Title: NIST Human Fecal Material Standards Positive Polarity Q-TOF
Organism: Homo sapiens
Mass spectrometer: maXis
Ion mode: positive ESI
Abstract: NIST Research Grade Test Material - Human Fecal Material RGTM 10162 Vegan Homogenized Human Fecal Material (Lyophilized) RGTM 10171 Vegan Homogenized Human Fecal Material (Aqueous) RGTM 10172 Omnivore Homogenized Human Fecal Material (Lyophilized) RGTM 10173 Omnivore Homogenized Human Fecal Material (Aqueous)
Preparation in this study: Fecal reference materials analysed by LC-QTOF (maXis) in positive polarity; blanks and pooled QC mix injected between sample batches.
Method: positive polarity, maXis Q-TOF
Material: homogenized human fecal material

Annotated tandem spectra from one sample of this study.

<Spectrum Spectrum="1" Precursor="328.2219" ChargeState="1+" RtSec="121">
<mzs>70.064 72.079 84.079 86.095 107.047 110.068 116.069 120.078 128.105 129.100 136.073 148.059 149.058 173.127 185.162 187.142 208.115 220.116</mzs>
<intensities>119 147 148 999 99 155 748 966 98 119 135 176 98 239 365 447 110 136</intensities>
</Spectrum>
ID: Ion C16H30N3O4+, likely [M+H]+ of C16H29N3O4; structure open. Estimated probability 0.97.
Peak assignments: 70.064 C4H8N+ | 72.079 C4H10N+ | 84.079 C5H10N+ | 86.095 C5H12N+ | 116.069 C5H10NO2+ | 128.105 C7H14NO+ | 129.100 C6H13N2O+ | 136.073 C8H10NO+ | 148.059 C5H10NO4+ | 149.058 C9H9O2+ | 173.127 C8H17N2O2+ | 185.162 C10H21N2O+ | 187.142 C9H19N2O2+

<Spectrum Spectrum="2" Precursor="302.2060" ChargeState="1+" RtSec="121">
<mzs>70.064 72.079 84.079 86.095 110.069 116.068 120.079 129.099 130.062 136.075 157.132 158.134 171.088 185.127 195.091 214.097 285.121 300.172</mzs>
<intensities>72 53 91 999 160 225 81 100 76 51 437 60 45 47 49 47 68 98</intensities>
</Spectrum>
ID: Ion C14H28N3O4+, likely [M+H]+ of C14H27N3O4; structure open. Estimated probability 0.96.
Ranked candidates for C14H27N3O4 [M+H]+: Ala-Leu-Val, CC(C)CC(NC(=O)C(C)N)C(=O)NC(C(=O)O)C(C)C: 0.12 | Ala-Ile-Val, CCC(C)C(NC(=O)C(C)N)C(=O)NC(C(=O)O)C(C)C: 0.11 | Leu-Ala-Val, CC(C)CC(N)C(=O)NC(C)C(=O)NC(C(=O)O)C(C)C: 0.03 | none of these: 0.74
Peak assignments: 70.064 C4H8N+ | 72.079 C4H10N+ | 84.079 C5H10N+ | 86.095 C5H12N+ | 110.069 C5H8N3+ | 116.068 C5H10NO2+ | 130.062 C9H8N+ | 136.075 C8H10NO+ | 157.132 C8H17N2O+ | 185.127 C9H17N2O2+

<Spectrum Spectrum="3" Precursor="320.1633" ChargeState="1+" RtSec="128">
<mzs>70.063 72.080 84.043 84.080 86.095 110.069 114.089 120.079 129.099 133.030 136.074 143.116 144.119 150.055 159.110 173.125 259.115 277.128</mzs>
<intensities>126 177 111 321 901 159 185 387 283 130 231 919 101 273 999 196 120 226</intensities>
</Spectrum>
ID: Ion C13H26N3O4S+, likely [M+H]+ of C13H25N3O4S; structure open. Estimated probability 0.91.
Peak assignments: 70.063 C4H8N+ | 72.080 C4H10N+ | 84.043 C4H6NO+ | 84.080 C5H10N+ | 86.095 C5H12N+ | 110.069 C5H8N3+ | 114.089 C6H12NO+ | 133.030 C5H9O2S+ | 136.074 C8H10NO+ | 143.116 C7H15N2O+ | 150.055 C8H8NO2+ | 159.110 C7H15N2O2+ | 173.125 C8H17N2O2+

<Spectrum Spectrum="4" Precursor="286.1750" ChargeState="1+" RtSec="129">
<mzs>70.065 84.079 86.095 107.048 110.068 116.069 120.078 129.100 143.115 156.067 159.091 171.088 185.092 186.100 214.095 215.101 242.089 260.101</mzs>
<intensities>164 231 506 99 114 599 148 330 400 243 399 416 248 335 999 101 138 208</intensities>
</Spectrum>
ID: Ion C13H24N3O4+, likely [M+H]+ of C13H23N3O4; structure open. Estimated probability 0.98.
Peak assignments: 70.065 C4H8N+ | 84.079 C5H10N+ | 86.095 C5H12N+ | 107.048 C7H7O+ | 116.069 C5H10NO2+ | 129.100 C6H13N2O+ | 143.115 C7H15N2O+ | 159.091 C10H11N2+ | 186.100 C11H12N3+

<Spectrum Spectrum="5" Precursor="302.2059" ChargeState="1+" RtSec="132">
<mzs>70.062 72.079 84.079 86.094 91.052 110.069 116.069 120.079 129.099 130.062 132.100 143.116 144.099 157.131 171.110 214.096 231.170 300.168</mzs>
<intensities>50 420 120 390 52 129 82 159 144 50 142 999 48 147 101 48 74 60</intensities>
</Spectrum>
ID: Ion C14H28N3O4+, likely [M+H]+ of C14H27N3O4; structure open. Estimated probability 0.94.
Ranked candidates for C14H27N3O4 [M+H]+: Ala-Val-Ile, CCC(C)C(NC(=O)C(NC(=O)C(C)N)C(C)C)C(=O)O: 0.17 | Ala-Val-Leu, CC(C)CC(NC(=O)C(NC(=O)C(C)N)C(C)C)C(=O)O: 0.12 | none of these: 0.71
Peak assignments: 72.079 C4H10N+ | 84.079 C5H10N+ | 86.094 C5H12N+ | 91.052 C7H7+ | 110.069 C5H8N3+ | 116.069 C5H10NO2+ | 130.062 C9H8N+ | 132.100 C6H14NO2+ | 143.116 C7H15N2O+ | 144.099 C7H14NO2+ | 157.131 C8H17N2O+ | 171.110 C8H15N2O2+

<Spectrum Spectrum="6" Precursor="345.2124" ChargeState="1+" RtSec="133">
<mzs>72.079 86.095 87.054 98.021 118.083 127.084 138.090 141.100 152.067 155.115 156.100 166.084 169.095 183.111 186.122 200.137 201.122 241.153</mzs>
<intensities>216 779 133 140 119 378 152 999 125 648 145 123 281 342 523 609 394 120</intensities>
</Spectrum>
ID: Ion C15H29N4O5+, likely [M+H]+ of C15H28N4O5; structure open. Estimated probability 0.98.
Ranked candidates for C15H28N4O5 [M+H]+: Asn-Val-Leu, CC(C)CC(NC(=O)C(NC(=O)C(N)CC(N)=O)C(C)C)C(=O)O: 0.19 | Asn-Val-Ile, CCC(C)C(NC(=O)C(NC(=O)C(N)CC(N)=O)C(C)C)C(=O)O: 0.05 | none of these: 0.76
Peak assignments: 72.079 C4H10N+ | 86.095 C5H12N+ | 87.054 C3H7N2O+ | 127.084 C6H11N2O+ | 138.090 C8H12NO+ | 141.100 C7H13N2O+ | 155.115 C8H15N2O+ | 156.100 C8H14NO2+ | 166.084 C9H12NO2+ | 169.095 C8H13N2O2+ | 183.111 C9H15N2O2+ | 186.122 C8H16N3O2+ | 200.137 C9H18N3O2+ | 201.122 C9H17N2O3+ | 241.153 C12H21N2O3+

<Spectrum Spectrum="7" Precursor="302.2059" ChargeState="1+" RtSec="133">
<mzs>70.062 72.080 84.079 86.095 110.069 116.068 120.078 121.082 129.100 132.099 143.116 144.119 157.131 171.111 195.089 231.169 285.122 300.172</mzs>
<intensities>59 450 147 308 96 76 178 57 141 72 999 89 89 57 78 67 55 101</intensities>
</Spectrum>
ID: Ion C14H28N3O4+, likely [M+H]+ of C14H27N3O4; structure open. Estimated probability 0.94.
Ranked candidates for C14H27N3O4 [M+H]+: Ala-Val-Ile, CCC(C)C(NC(=O)C(NC(=O)C(C)N)C(C)C)C(=O)O: 0.17 | Ala-Val-Leu, CC(C)CC(NC(=O)C(NC(=O)C(C)N)C(C)C)C(=O)O: 0.12 | none of these: 0.71
Peak assignments: 72.080 C4H10N+ | 84.079 C5H10N+ | 86.095 C5H12N+ | 116.068 C5H10NO2+ | 129.100 C6H13N2O+ | 143.116 C7H15N2O+ | 157.131 C8H17N2O+ | 171.111 C8H15N2O2+ | 231.169 C11H23N2O3+ (C3H5NO lost)

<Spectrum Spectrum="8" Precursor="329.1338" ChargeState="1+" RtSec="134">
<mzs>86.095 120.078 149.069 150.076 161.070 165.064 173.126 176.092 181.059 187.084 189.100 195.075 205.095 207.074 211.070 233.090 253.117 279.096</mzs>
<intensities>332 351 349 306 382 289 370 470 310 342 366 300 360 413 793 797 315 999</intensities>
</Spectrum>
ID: Ion C14H21N2O7+, likely [M+H]+ of C14H20N2O7; structure open. Estimated probability 0.90.
Ranked candidates for C14H20N2O7 [M+H]+: CC=C(NC1=C(OC)C(=NCC(=O)O)CC(O)(CO)C1)C(=O)O: 0.21 | COC1=C(NC(C(=O)O)C(C)O)C=C(CO)CC1=NCC(=O)O (in silico): 0.07 | none of these: 0.72
Peak assignments: 86.095 C5H12N+ | 149.069 C8H9N2O+ | 150.076 C5H12NO4+ | 161.070 C9H9N2O+ | 165.064 C8H9N2O2+ | 173.126 C8H17N2O2+ | 176.092 C7H14NO4+ | 181.059 C8H9N2O3+ | 187.084 C11H11N2O+ | 189.100 C11H13N2O+ | 195.075 C9H11N2O3+ | 205.095 C11H13N2O2+ | 207.074 C10H11N2O3+ | 211.070 C9H11N2O4+ | 233.090 C12H13N2O3+ (C2H8O4 lost) | 253.117 C12H17N2O4+ (C2H4O3 lost) | 279.096 C13H15N2O5+ (CH6O2 lost)

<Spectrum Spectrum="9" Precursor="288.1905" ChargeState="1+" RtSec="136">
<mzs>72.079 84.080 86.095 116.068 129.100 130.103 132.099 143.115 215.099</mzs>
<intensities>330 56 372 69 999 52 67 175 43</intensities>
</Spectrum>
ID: Ion C13H26N3O4+, likely [M+H]+ of C13H25N3O4; structure open. Estimated probability 0.97.
Ranked candidates for C13H25N3O4 [M+H]+: Gly-Ile-Val, CCC(C)C(NC(=O)CN)C(=O)NC(C(=O)O)C(C)C: 0.07 | Gly-Val-Ile, CCC(C)C(NC(=O)C(NC(=O)CN)C(C)C)C(=O)O: 0.06 | none of these: 0.87
Peak assignments: 72.079 C4H10N+ | 84.080 C5H10N+ | 86.095 C5H12N+ | 116.068 C5H10NO2+ | 129.100 C6H13N2O+ | 143.115 C7H15N2O+ | 215.099 C9H15N2O4+ (C4H11N lost)

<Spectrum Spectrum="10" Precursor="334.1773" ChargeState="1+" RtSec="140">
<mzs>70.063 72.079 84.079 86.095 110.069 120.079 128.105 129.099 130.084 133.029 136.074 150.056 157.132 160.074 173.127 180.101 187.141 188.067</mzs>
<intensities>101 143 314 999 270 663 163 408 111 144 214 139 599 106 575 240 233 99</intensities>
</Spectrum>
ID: Ion C14H28N3O4S+, likely [M+H]+ of C14H27N3O4S; structure open. Estimated probability 0.95.
Peak assignments: 70.063 C4H8N+ | 72.079 C4H10N+ | 84.079 C5H10N+ | 86.095 C5H12N+ | 110.069 C5H8N3+ | 128.105 C7H14NO+ | 130.084 C6H12NO2+ | 136.074 C8H10NO+ | 150.056 C5H12NO2S+ | 157.132 C8H17N2O+ | 160.074 C10H10NO+ | 173.127 C8H17N2O2+ | 180.101 C10H14NO2+ | 187.141 C9H19N2O2+

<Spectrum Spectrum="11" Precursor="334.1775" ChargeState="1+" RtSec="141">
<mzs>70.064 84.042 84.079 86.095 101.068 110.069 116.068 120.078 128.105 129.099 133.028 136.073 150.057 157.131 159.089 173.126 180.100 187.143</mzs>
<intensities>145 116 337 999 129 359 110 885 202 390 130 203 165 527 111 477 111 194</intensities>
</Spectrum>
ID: Ion C14H28N3O4S+, likely [M+H]+ of C14H27N3O4S; structure open. Estimated probability 0.95.
Peak assignments: 70.064 C4H8N+ | 84.042 C4H6NO+ | 84.079 C5H10N+ | 86.095 C5H12N+ | 101.068 C4H9N2O+ | 110.069 C5H8N3+ | 116.068 C5H10NO2+ | 128.105 C7H14NO+ | 129.099 C6H13N2O+ | 133.028 C8H5O2+ | 136.073 C8H10NO+ | 150.057 C5H12NO2S+ | 157.131 C8H17N2O+ | 159.089 C10H11N2+ | 173.126 C8H17N2O2+ | 180.100 C10H14NO2+ | 187.143 C9H19N2O2+

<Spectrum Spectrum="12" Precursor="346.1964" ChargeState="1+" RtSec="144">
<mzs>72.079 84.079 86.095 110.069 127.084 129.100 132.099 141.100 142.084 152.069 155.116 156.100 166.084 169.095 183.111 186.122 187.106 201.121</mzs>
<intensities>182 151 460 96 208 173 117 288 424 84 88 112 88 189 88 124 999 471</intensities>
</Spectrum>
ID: Ion C15H28N3O6+, likely [M+H]+ of C15H27N3O6; structure open. Estimated probability 0.98.
Peak assignments: 72.079 C4H10N+ | 84.079 C5H10N+ | 86.095 C5H12N+ | 110.069 C5H8N3+ | 127.084 C6H11N2O+ | 129.100 C6H13N2O+ | 132.099 C6H14NO2+ | 141.100 C7H13N2O+ | 142.084 C7H12NO2+ | 152.069 C8H10NO2+ | 155.116 C8H15N2O+ | 156.100 C8H14NO2+ | 166.084 C9H12NO2+ | 169.095 C8H13N2O2+ | 183.111 C9H15N2O2+ | 186.122 C8H16N3O2+ | 187.106 C8H15N2O3+ | 201.121 C9H17N2O3+

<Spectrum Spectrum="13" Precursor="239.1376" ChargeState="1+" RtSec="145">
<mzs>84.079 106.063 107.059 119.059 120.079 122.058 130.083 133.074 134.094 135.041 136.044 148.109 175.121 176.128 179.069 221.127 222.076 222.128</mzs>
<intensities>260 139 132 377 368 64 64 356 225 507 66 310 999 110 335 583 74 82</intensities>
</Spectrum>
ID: Ion C12H19N2O3+, likely [M+H]+ of C12H18N2O3; structure open. Estimated probability 0.91.
Peak assignments: 84.079 C5H10N+ | 106.063 C7H8N+ | 107.059 C6H7N2+ | 119.059 C7H7N2+ | 122.058 C7H8NO+ | 133.074 C8H9N2+ | 134.094 C9H12N+ | 135.041 C8H7O2+ | 148.109 C10H14N+ (C2H5NO3 lost) | 175.121 C11H15N2+ (CH2O2 + H2O lost) | 179.069 C10H11O3+ (C2H8N2 lost) | 221.127 C12H17N2O2+ (H2O lost)

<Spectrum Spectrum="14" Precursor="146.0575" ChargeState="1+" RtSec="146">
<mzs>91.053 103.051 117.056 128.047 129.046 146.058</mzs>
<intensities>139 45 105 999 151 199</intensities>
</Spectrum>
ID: Composition C9H8NO+; not identified further. Estimated probability 0.92.
Peak assignments: 91.053 C7H7+ (C2HNO lost) | 128.047 C9H6N+ (H2O lost) | 146.058 C9H8NO+ precursor

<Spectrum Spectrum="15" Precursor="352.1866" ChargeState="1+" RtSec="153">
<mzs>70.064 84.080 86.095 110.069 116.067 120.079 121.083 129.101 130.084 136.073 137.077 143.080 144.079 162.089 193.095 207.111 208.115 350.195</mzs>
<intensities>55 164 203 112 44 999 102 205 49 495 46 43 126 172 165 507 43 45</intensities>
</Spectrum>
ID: Ion C17H26N3O5+, likely [M+H]+ of C17H25N3O5; structure open. Estimated probability 0.98.
Peak assignments: 70.064 C4H8N+ | 84.080 C5H10N+ | 86.095 C5H12N+ | 110.069 C5H8N3+ | 129.101 C6H13N2O+ | 130.084 C6H12NO2+ | 136.073 C8H10NO+ | 143.080 C6H11N2O2+ | 144.079 C10H10N+ | 162.089 C10H12NO+ | 193.095 C10H13N2O2+ | 207.111 C11H15N2O2+

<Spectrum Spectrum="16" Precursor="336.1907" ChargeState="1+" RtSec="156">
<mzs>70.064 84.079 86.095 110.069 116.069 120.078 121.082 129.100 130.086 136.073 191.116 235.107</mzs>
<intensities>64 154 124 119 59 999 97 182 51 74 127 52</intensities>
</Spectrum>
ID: Ion C17H26N3O4+, likely [M+H]+ of C17H25N3O4; structure open. Estimated probability 0.99.
Peak assignments: 70.064 C4H8N+ | 84.079 C5H10N+ | 86.095 C5H12N+ | 110.069 C5H8N3+ | 116.069 C5H10NO2+ | 129.100 C6H13N2O+ | 130.086 C6H12NO2+ | 136.073 C8H10NO+ | 191.116 C11H15N2O+ | 235.107 C12H15N2O3+

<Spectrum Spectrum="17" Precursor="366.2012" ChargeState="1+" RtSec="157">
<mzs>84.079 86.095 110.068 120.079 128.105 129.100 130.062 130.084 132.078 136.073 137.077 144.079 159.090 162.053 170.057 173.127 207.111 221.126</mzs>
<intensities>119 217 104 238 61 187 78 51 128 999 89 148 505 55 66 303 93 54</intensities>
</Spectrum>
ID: Ion C18H28N3O5+, likely [M+H]+ of C18H27N3O5; structure open. Estimated probability 0.96.
Peak assignments: 84.079 C5H10N+ | 86.095 C5H12N+ | 128.105 C7H14NO+ | 129.100 C6H13N2O+ | 130.062 C9H8N+ | 130.084 C6H12NO2+ | 136.073 C8H10NO+ | 144.079 C10H10N+ | 159.090 C10H11N2+ | 162.053 C9H8NO2+ | 170.057 C11H8NO+ | 173.127 C8H17N2O2+ | 207.111 C11H15N2O2+ | 221.126 C12H17N2O2+

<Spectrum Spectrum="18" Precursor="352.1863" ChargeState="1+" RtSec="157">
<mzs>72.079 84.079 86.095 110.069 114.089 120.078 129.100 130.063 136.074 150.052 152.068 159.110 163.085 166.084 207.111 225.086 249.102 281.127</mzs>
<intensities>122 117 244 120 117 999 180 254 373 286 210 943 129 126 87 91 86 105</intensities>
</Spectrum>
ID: Ion C17H26N3O5+, likely [M+H]+ of C17H25N3O5; structure open. Estimated probability 0.91.
Peak assignments: 72.079 C4H10N+ | 84.079 C5H10N+ | 86.095 C5H12N+ | 110.069 C5H8N3+ | 114.089 C6H12NO+ | 129.100 C6H13N2O+ | 130.063 C9H8N+ | 136.074 C8H10NO+ | 150.052 C8H8NO2+ | 152.068 C8H10NO2+ | 159.110 C7H15N2O2+ | 163.085 C9H11N2O+ | 166.084 C9H12NO2+ | 207.111 C11H15N2O2+ | 225.086 C10H13N2O4+ | 249.102 C16H13N2O+ | 281.127 C17H17N2O2+ (H9NO3 lost)

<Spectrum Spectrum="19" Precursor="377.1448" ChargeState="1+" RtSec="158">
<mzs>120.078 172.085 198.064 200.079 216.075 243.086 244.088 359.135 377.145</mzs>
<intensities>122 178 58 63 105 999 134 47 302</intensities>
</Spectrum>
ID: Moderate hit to Riboflavin, Cc1cc2nc3c(O)nc(=O)nc-3n(CC(O)C(O)C(O)CO)c2cc1C; C17H20N4O6 as [M+H]+. The formula is firmer than the structure.
Peak assignments: 172.085 C10H10N3+ | 198.064 C11H8N3O+ | 200.079 C11H10N3O+ | 359.135 C17H19N4O5+ (H2O lost) | 377.145 C17H21N4O6+ precursor

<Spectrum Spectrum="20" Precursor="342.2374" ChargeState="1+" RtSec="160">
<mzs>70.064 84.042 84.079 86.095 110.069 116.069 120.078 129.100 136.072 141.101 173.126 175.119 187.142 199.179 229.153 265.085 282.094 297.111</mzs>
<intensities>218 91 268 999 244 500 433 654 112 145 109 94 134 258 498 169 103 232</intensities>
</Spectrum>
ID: Ion C17H32N3O4+, likely [M+H]+ of C17H31N3O4; structure open. Estimated probability 0.98.
Peak assignments: 70.064 C4H8N+ | 84.042 C4H6NO+ | 84.079 C5H10N+ | 86.095 C5H12N+ | 110.069 C5H8N3+ | 116.069 C5H10NO2+ | 129.100 C6H13N2O+ | 141.101 C7H13N2O+ | 173.126 C8H17N2O2+ | 187.142 C9H19N2O2+ | 199.179 C11H23N2O+ | 229.153 C11H21N2O3+

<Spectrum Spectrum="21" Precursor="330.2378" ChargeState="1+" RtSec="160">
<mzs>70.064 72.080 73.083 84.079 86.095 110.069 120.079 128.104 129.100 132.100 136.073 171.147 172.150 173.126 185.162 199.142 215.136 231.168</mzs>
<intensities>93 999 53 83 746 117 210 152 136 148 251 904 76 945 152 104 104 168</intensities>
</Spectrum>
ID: Ion C16H32N3O4+, likely [M+H]+ of C16H31N3O4; structure open. Estimated probability 0.99.
Ranked candidates for C16H31N3O4 [M+H]+: Val-Val-Ile, CCC(C)C(NC(=O)C(NC(=O)C(N)C(C)C)C(C)C)C(=O)O: 0.30 | Val-Val-Leu, CC(C)CC(NC(=O)C(NC(=O)C(N)C(C)C)C(C)C)C(=O)O: 0.09 | none of these: 0.61
Peak assignments: 70.064 C4H8N+ | 72.080 C4H10N+ | 84.079 C5H10N+ | 86.095 C5H12N+ | 110.069 C5H8N3+ | 129.100 C6H13N2O+ | 132.100 C6H14NO2+ | 136.073 C8H10NO+ | 171.147 C9H19N2O+ | 173.126 C8H17N2O2+ | 185.162 C10H21N2O+ | 199.142 C10H19N2O2+ | 215.136 C10H19N2O3+ | 231.168 C11H23N2O3+ (C5H9NO lost)

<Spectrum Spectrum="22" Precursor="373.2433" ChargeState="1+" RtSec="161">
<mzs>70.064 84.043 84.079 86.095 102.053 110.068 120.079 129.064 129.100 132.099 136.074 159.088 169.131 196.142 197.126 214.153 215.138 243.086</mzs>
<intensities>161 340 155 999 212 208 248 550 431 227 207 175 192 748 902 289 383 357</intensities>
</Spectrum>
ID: Ion C17H33N4O5+, likely [M+H]+ of C17H32N4O5; structure open. Estimated probability 0.99.
Peak assignments: 70.064 C4H8N+ | 84.043 C4H6NO+ | 84.079 C5H10N+ | 86.095 C5H12N+ | 129.064 C5H9N2O2+ | 129.100 C6H13N2O+ | 136.074 C8H10NO+ | 169.131 C9H17N2O+ | 196.142 C10H18N3O+ | 197.126 C10H17N2O2+ | 214.153 C10H20N3O2+ | 215.138 C10H19N2O3+

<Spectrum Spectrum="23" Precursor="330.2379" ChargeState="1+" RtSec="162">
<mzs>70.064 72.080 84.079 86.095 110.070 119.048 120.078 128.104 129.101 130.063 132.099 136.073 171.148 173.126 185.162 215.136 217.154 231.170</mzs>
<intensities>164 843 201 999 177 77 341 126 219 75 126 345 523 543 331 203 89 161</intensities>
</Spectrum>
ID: Ion C16H32N3O4+, likely [M+H]+ of C16H31N3O4; structure open. Estimated probability 0.97.
Ranked candidates for C16H31N3O4 [M+H]+: Val-Val-Ile, CCC(C)C(NC(=O)C(NC(=O)C(N)C(C)C)C(C)C)C(=O)O: 0.30 | Val-Val-Leu, CC(C)CC(NC(=O)C(NC(=O)C(N)C(C)C)C(C)C)C(=O)O: 0.09 | none of these: 0.61
Peak assignments: 70.064 C4H8N+ | 72.080 C4H10N+ | 84.079 C5H10N+ | 86.095 C5H12N+ | 110.070 C5H8N3+ | 119.048 C8H7O+ | 129.101 C6H13N2O+ | 130.063 C9H8N+ | 171.148 C9H19N2O+ | 173.126 C8H17N2O2+ | 185.162 C10H21N2O+ | 215.136 C10H19N2O3+ | 217.154 C10H21N2O3+ | 231.170 C11H23N2O3+ (C5H9NO lost)

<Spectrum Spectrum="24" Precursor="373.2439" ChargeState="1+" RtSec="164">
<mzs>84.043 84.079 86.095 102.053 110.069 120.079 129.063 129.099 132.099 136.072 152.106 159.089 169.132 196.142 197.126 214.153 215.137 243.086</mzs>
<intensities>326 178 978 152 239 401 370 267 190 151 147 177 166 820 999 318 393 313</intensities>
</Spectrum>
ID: Ion C17H33N4O5+, likely [M+H]+ of C17H32N4O5; structure open. Estimated probability 0.99.
Peak assignments: 84.043 C4H6NO+ | 84.079 C5H10N+ | 86.095 C5H12N+ | 102.053 C4H8NO2+ | 110.069 C5H8N3+ | 129.063 C5H9N2O2+ | 152.106 C9H14NO+ | 159.089 C10H11N2+ | 169.132 C9H17N2O+ | 196.142 C10H18N3O+ | 197.126 C10H17N2O2+ | 214.153 C10H20N3O2+ | 215.137 C10H19N2O3+

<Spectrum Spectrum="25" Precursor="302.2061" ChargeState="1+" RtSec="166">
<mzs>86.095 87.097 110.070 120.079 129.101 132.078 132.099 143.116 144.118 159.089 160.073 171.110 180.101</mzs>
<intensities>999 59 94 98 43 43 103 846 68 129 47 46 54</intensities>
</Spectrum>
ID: Ion C14H28N3O4+, likely [M+H]+ of C14H27N3O4; structure open. Estimated probability 0.96.
Ranked candidates for C14H27N3O4 [M+H]+: Gly-Ile-Ile, CCC(C)C(NC(=O)C(NC(=O)CN)C(C)CC)C(=O)O: 0.17 | Gly-Leu-Ile, CCC(C)C(NC(=O)C(CC(C)C)NC(=O)CN)C(=O)O: 0.05 | Gly-Ile-Leu, CCC(C)C(NC(=O)CN)C(=O)NC(CC(C)C)C(=O)O: 0.04 | none of these: 0.74
Peak assignments: 86.095 C5H12N+ | 110.070 C5H8N3+ | 129.101 C6H13N2O+ | 132.078 C9H10N+ | 132.099 C6H14NO2+ | 143.116 C7H15N2O+ | 159.089 C10H11N2+ | 160.073 C10H10NO+ | 171.110 C8H15N2O2+

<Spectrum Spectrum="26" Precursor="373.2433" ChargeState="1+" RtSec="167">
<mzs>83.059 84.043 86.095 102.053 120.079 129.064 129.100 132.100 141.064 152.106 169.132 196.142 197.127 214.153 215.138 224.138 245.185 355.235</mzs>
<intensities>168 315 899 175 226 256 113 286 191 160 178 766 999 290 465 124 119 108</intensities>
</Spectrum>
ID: Ion C17H33N4O5+, likely [M+H]+ of C17H32N4O5; structure open. Estimated probability 0.99.
Peak assignments: 83.059 C4H7N2+ | 84.043 C4H6NO+ | 86.095 C5H12N+ | 102.053 C4H8NO2+ | 129.064 C5H9N2O2+ | 129.100 C6H13N2O+ | 141.064 C6H9N2O2+ | 152.106 C9H14NO+ | 169.132 C9H17N2O+ | 196.142 C10H18N3O+ | 197.127 C10H17N2O2+ | 214.153 C10H20N3O2+ | 215.138 C10H19N2O3+ | 224.138 C11H18N3O2+ | 245.185 C12H25N2O3+

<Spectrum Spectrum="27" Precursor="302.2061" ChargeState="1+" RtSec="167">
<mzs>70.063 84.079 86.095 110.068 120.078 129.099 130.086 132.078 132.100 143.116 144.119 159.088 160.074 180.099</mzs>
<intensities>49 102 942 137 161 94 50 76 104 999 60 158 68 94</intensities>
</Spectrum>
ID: Ion C14H28N3O4+, likely [M+H]+ of C14H27N3O4; structure open. Estimated probability 0.97.
Peak assignments: 70.063 C4H8N+ | 84.079 C5H10N+ | 86.095 C5H12N+ | 129.099 C6H13N2O+ | 130.086 C6H12NO2+ | 132.078 C9H10N+ | 132.100 C6H14NO2+ | 143.116 C7H15N2O+ | 160.074 C10H10NO+

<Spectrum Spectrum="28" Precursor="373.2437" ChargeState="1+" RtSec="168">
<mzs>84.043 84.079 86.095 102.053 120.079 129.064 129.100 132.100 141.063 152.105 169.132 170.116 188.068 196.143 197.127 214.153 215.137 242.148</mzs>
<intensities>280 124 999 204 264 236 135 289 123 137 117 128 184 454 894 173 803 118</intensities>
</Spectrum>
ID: Ion C17H33N4O5+, likely [M+H]+ of C17H32N4O5; structure open. Estimated probability 0.97.
Peak assignments: 84.043 C4H6NO+ | 84.079 C5H10N+ | 86.095 C5H12N+ | 102.053 C4H8NO2+ | 129.064 C5H9N2O2+ | 129.100 C6H13N2O+ | 141.063 C6H9N2O2+ | 152.105 C9H14NO+ | 169.132 C9H17N2O+ | 170.116 C9H16NO2+ | 188.068 C11H10NO2+ | 196.143 C10H18N3O+ | 197.127 C10H17N2O2+ | 214.153 C10H20N3O2+ | 215.137 C10H19N2O3+ | 242.148 C11H20N3O3+

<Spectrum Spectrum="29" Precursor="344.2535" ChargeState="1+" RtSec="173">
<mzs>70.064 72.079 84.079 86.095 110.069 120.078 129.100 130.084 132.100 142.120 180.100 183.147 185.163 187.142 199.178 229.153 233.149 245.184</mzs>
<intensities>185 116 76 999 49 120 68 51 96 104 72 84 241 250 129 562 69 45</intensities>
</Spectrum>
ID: Ion C17H34N3O4+, likely [M+H]+ of C17H33N3O4; structure open. Estimated probability 0.97.
Peak assignments: 70.064 C4H8N+ | 72.079 C4H10N+ | 84.079 C5H10N+ | 86.095 C5H12N+ | 129.100 C6H13N2O+ | 130.084 C6H12NO2+ | 132.100 C6H14NO2+ | 142.120 C8H16NO+ | 180.100 C10H14NO2+ | 183.147 C10H19N2O+ | 185.163 C10H21N2O+ | 187.142 C9H19N2O2+ | 199.178 C11H23N2O+ | 229.153 C11H21N2O3+ | 233.149 C10H21N2O4+ | 245.184 C12H25N2O3+ (C5H9NO lost)
